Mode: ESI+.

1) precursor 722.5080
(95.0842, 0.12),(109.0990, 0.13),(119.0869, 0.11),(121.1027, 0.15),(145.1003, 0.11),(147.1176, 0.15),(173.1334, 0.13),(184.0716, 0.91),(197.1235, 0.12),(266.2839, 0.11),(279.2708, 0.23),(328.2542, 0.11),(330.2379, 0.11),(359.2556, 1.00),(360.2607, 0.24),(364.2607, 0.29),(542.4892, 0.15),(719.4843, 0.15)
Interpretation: The ion is C41H73NO7P+. tR 13.0 min.
Assigned peaks: 95.0842 C7H11+ | 145.1003 C11H13+ | 147.1176 C11H15+ | 173.1334 C13H17+ | 184.0716 C5H15NO4P+ | 266.2839 C18H36N+ | 359.2556 C23H35O3+ | 542.4892 C36H64NO2+ loss of C5H9O5P

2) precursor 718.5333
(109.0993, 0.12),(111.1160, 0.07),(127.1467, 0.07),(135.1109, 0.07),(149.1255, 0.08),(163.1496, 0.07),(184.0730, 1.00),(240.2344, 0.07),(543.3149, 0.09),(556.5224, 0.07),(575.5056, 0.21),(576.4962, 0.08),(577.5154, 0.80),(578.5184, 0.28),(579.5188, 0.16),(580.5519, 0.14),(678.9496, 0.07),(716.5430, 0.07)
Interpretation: The ion is C39H77NO8P+. tR 13.6 min.
Assigned peaks: 109.0993 C8H13+ | 111.1160 C8H15+ | 127.1467 C9H19+ | 184.0730 C5H15NO4P+ | 575.5056 C37H67O4+ loss of C2H10NO4P | 576.4962 C36H66NO4+ loss of C3H11O4P | 577.5154 C37H69O4+ loss of C2H8NO4P

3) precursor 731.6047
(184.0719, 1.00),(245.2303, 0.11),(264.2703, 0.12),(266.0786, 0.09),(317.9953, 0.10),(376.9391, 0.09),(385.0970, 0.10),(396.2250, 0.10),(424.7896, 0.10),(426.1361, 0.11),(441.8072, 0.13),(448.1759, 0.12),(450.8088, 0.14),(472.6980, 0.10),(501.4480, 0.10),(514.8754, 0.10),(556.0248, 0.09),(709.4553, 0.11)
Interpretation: Lipid: SM 36:1;O2 (C41H83N2O6P, [M+H]+). tR 11.4 min.
Assigned peaks: 184.0719 C5H15NO4P+

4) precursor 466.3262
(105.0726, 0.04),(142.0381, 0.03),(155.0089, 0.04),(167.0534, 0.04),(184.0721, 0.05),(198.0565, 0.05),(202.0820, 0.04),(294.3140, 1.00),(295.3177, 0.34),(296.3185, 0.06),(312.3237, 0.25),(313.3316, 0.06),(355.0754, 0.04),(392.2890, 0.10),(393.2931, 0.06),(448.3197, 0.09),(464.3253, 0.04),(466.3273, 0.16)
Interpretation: Likely formula C23H48NO6P ([M+H]+, ion C23H49NO6P+). tR 9.6 min.
Possible structures for C23H48NO6P [M+H]+ (probability): CCCCCCCCC=CCCCCCCCCNCCOP(=O)(O)OCC(O)CO (in silico) (0.09) | other (0.91)
Assigned peaks: 155.0089 C3H8O5P+ | 184.0721 C5H15NO4P+ | 294.3140 C20H40N+ loss of C3H9O6P | 312.3237 C20H42NO+ loss of C3H7O5P | 392.2890 C20H43NO4P+ loss of C3H6O2 | 448.3197 C23H47NO5P+ loss of H2O

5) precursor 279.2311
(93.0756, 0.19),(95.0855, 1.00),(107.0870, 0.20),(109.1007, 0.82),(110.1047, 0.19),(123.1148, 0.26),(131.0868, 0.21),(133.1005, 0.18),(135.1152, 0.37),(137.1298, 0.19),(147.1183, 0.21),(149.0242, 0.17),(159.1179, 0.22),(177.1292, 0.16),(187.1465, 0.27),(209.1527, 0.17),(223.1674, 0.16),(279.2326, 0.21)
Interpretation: The ion is C18H31O2+. tR 10.4 min.
Assigned peaks: 95.0855 C7H11+ loss of C11H20O2 | 109.1007 C8H13+ loss of C10H18O2 | 123.1148 C9H15+ loss of C9H16O2 | 133.1005 C10H13+ loss of C8H18O2 | 135.1152 C10H15+ loss of C8H16O2 | 209.1527 C13H21O2+ loss of C5H10 | 223.1674 C14H23O2+ loss of C4H8 | 279.2326 C18H31O2+ (precursor)

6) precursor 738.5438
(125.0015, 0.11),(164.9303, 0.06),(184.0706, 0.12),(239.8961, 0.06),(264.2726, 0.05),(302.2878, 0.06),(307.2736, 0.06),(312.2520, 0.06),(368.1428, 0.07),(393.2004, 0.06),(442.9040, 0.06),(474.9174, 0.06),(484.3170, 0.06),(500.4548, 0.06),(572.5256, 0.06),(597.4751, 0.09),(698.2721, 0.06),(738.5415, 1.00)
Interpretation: [M+H]+ of PC O-34:5, C42H76NO7P (rule-based lipid annotation). tR 12.8 min.
Assigned peaks: 312.2520 C18H34NO3+ | 393.2004 C18H34O7P+ | 484.3170 C26H47NO5P+ | 738.5415 C42H77NO7P+ (precursor)

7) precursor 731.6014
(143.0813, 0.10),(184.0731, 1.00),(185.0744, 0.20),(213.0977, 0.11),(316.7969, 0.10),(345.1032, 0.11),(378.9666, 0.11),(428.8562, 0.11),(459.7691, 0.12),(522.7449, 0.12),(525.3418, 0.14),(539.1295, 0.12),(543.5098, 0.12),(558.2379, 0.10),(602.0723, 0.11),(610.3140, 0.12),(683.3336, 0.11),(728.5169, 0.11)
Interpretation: sphingomyelin; SM 36:1;O2; C41H83N2O6P; [M+H]+. tR 11.9 min.
Assigned peaks: 143.0813 C6H11N2O2+ | 184.0731 C5H15NO4P+ | 213.0977 C6H18N2O4P+

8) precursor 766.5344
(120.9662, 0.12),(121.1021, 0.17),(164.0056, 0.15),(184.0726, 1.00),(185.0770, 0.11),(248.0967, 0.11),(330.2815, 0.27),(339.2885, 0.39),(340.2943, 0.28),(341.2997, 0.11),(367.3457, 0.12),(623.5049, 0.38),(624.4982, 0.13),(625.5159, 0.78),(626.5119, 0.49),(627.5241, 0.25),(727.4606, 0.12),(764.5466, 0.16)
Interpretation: The ion is C43H77NO8P+. tR 13.2 min.
Assigned peaks: 121.1021 C9H13+ | 184.0726 C5H15NO4P+ | 339.2885 C21H39O3+ | 623.5049 C41H67O4+ loss of C2H10NO4P | 625.5159 C41H69O4+ loss of C2H8NO4P

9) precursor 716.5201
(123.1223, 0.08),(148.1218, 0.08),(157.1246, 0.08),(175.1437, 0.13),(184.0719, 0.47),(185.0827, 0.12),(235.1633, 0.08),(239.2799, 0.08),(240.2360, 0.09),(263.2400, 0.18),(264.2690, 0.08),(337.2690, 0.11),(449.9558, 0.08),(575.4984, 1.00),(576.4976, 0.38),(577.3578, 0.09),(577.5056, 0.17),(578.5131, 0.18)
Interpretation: The ion is C39H75NO8P+. tR 13.3 min.
Assigned peaks: 184.0719 C5H15NO4P+ | 264.2690 C18H34N+ | 575.4984 C37H67O4+ loss of C2H8NO4P | 576.4976 C36H66NO4+ loss of C3H9O4P | 578.5131 C36H68NO4+ loss of C3H7O4P

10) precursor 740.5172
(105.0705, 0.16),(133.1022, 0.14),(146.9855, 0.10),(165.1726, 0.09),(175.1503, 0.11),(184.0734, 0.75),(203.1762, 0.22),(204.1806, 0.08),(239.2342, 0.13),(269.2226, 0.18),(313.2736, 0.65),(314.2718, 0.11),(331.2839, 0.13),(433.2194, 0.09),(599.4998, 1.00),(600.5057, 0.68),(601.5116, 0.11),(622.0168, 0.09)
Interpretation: The ion is C41H75NO8P+. tR 13.1 min.
Assigned peaks: 105.0705 C8H9+ | 133.1022 C10H13+ | 239.2342 C16H31O+ | 313.2736 C19H37O3+ | 331.2839 C19H39O4+ | 599.4998 C39H67O4+ loss of C2H8NO4P | 600.5057 C35H71NO4P+ loss of C6H4O4

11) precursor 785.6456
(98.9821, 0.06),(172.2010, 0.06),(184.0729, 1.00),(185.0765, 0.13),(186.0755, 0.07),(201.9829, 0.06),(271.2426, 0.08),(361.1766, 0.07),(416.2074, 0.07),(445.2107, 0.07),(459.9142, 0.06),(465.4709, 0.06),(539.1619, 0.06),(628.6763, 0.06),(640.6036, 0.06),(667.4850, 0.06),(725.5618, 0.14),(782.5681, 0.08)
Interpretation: sphingomyelin; SM 40:2;O2; C45H89N2O6P; [M+H]+. Only the total of carbons and double bonds is known. tR 12.6 min.
Assigned peaks: 184.0729 C5H15NO4P+ | 271.2426 C20H31+ | 628.6763 C44H86N+ loss of CH4NO6P | 640.6036 C43H78NO2+ loss of C2H12NO4P

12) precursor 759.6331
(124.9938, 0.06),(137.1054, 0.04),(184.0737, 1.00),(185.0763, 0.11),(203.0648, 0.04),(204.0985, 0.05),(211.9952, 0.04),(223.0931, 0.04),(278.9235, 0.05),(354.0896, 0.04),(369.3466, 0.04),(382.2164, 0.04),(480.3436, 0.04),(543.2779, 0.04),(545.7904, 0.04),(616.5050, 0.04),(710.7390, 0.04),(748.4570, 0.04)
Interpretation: Lipid: SM 38:1;O2 (C43H87N2O6P, [M+H]+). tR 12.3 min.
Assigned peaks: 137.1054 C8H13N2+ | 480.3436 C24H51NO6P+ | 616.5050 C35H71NO5P+ loss of C8H17NO

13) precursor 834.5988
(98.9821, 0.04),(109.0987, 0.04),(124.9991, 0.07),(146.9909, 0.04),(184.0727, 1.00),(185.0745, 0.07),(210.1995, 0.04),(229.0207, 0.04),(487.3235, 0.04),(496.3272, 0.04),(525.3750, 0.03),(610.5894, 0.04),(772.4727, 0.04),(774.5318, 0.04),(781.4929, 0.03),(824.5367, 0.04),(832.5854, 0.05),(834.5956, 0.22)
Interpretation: PC 40:6, C48H84NO8P, [M+H]+; phosphatidylcholine by its class-specific fragments. tR 13.8 min.
Assigned peaks: 124.9991 C2H6O4P+ | 184.0727 C5H15NO4P+ | 834.5956 C48H85NO8P+ (precursor)

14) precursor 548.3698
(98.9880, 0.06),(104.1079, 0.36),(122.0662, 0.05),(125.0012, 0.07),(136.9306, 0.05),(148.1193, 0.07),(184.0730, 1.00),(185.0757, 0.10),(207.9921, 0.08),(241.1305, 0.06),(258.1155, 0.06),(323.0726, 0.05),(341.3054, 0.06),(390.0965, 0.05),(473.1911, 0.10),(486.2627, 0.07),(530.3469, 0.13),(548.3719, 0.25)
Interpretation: Level 3: LPC 20:2 | C28H54NO7P | [M+H]+. tR 9.2 min.
Assigned peaks: 104.1079 C5H14NO+ | 184.0730 C5H15NO4P+ | 341.3054 C21H41O3+ | 548.3719 C28H55NO7P+ (precursor)

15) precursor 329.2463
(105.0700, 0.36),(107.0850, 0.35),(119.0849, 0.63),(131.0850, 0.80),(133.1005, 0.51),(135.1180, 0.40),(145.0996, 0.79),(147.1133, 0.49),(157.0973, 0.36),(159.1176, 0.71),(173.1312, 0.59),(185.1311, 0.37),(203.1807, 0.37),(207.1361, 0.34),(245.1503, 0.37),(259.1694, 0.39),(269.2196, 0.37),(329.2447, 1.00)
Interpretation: The ion is C22H33O2+. tR 10.9 min.
Assigned peaks: 105.0700 C8H9+ | 107.0850 C8H11+ | 119.0849 C9H11+ | 131.0850 C10H11+ loss of C12H22O2 | 133.1005 C10H13+ loss of C12H20O2 | 145.0996 C11H13+ loss of C11H20O2 | 159.1176 C12H15+ loss of C10H18O2 | 173.1312 C13H17+ loss of C9H16O2 | 185.1311 C14H17+ loss of C8H16O2 | 207.1361 C13H19O2+ loss of C9H14 | 245.1503 C16H21O2+ loss of C6H12 | 259.1694 C17H23O2+ loss of C5H10 | 329.2447 C22H33O2+ (precursor)

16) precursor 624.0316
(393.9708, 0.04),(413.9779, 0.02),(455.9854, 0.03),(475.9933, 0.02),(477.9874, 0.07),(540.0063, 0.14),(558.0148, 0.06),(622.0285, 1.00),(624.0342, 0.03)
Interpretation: Unassigned. tR 12.6 min.

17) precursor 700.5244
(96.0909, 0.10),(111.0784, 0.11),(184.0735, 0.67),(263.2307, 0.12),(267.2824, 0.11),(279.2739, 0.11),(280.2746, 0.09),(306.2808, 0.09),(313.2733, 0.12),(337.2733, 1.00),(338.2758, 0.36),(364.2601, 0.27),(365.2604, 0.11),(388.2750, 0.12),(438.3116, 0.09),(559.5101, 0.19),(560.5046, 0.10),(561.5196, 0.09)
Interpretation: The ion is C39H75NO7P+. tR 13.4 min.
Assigned peaks: 306.2808 C20H36NO+ | 313.2733 C19H37O3+ | 337.2733 C21H37O3+ | 438.3116 C25H45NO3P+ | 559.5101 C37H67O3+ loss of C2H8NO4P | 560.5046 C36H66NO3+ loss of C3H9O4P | 561.5196 C37H69O3+ loss of C2H6NO4P

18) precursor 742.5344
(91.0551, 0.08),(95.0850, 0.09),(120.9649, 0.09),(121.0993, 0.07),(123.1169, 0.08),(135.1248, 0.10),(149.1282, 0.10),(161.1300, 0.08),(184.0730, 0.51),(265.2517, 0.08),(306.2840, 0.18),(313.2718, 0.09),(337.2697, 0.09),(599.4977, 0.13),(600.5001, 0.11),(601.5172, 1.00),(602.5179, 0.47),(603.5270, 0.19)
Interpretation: The ion is C41H77NO8P+. tR 13.3 min.
Assigned peaks: 91.0551 C7H7+ | 95.0850 C7H11+ | 121.0993 C9H13+ | 123.1169 C9H15+ | 184.0730 C5H15NO4P+ | 265.2517 C18H33O+ | 313.2718 C19H37O3+ | 337.2697 C21H37O3+ | 601.5172 C39H69O4+ loss of C2H8NO4P

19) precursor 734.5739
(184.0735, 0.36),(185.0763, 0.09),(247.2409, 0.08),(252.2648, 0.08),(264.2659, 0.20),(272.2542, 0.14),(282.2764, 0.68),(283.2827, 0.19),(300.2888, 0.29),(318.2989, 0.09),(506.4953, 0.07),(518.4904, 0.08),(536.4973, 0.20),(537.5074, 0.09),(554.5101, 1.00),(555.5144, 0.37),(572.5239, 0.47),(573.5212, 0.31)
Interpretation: C40H79NO10, [M+H]+: HexCer 34:0;O4 or an isomer (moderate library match). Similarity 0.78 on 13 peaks. tR 12.4 min.
Assigned peaks: 264.2659 C18H34N+ | 282.2764 C18H36NO+ | 300.2888 C18H38NO2+ | 318.2989 C18H40NO3+ | 536.4973 C34H66NO3+ loss of C6H14O7 | 554.5101 C34H68NO4+ loss of C6H12O6

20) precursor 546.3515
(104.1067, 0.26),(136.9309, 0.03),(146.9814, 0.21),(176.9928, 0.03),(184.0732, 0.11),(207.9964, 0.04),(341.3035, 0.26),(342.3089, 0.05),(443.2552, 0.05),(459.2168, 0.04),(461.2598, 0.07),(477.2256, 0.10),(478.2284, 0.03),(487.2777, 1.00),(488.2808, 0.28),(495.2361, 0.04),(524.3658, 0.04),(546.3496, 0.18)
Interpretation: Tentative: LPC 18:0 (C26H54NO7P, [M+Na]+). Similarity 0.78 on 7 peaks. tR 9.4 min.
Assigned peaks: 104.1067 C5H14NO+ | 146.9814 C2H5NaO4P+ | 341.3035 C21H41O3+ | 487.2777 C23H45NaO7P+ loss of C3H9N | 546.3496 C26H54NNaO7P+ (precursor)

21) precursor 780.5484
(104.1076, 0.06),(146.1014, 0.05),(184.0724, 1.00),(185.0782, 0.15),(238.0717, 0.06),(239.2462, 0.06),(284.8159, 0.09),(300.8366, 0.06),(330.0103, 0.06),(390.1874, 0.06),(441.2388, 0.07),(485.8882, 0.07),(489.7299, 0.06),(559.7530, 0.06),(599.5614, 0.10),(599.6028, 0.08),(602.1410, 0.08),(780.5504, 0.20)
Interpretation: Lipid: PC 36:5 (C44H78NO8P, [M+H]+). tR 12.8 min.
Assigned peaks: 104.1076 C5H14NO+ | 184.0724 C5H15NO4P+ | 238.0717 C11H12NO5+ | 441.2388 C23H38O6P+ | 780.5504 C44H79NO8P+ (precursor)

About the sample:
Source: Mus musculus
Acquired on: maXis
Preparation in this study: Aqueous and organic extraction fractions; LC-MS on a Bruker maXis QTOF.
Sample: extract: aqueous
Title: Mouse dataset
